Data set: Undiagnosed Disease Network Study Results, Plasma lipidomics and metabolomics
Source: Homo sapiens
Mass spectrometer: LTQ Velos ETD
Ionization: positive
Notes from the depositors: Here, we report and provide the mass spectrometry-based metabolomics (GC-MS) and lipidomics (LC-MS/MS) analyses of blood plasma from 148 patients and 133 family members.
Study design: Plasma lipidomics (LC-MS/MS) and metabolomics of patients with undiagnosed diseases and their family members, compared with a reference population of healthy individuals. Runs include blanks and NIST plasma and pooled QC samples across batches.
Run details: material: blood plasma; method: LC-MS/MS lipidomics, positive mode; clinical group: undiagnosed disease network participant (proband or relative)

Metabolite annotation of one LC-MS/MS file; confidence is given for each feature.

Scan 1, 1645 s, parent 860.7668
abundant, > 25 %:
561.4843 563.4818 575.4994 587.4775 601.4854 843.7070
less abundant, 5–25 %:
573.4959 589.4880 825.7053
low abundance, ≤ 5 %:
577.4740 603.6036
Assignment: triacylglycerol; TG 51:3; C54H98O6; [M+NH4]+. Sum composition; the individual chains are not resolved.
Assigned peaks: 561.4843 = C36H65O4+

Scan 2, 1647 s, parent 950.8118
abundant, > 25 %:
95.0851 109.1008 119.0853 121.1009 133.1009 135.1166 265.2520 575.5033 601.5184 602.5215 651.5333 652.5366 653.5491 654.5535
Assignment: Level 3: TG 58:7 | C61H104O6 | [M+NH4]+. Sum composition; the individual chains are not resolved.
Assigned peaks: 653.5491 = C43H73O4+; 651.5333 = C43H71O4+; 601.5184 = C39H69O4+; 575.5033 = C37H67O4+; 265.2520 = C18H33O+; 135.1166 = C10H15+; 133.1009 = C10H13+; 121.1009 = C9H13+; 119.0853 = C9H11+; 109.1008 = C8H13+; 95.0851 = C7H11+

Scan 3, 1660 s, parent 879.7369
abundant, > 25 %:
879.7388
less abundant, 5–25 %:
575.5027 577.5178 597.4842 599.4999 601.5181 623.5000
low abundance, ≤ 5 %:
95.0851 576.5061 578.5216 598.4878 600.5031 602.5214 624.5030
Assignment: C55H100NaO6+; most likely C55H100O6 as [M+Na]+. No structure assigned. Estimated probability 0.99.
Assigned peaks: 879.7388 = C55H100NaO6+ (precursor); 623.5000 = C39H68NaO4+; 601.5181 = C39H69O4+; 577.5178 = C37H69O4+; 575.5027 = C37H67O4+; 95.0851 = C7H11+
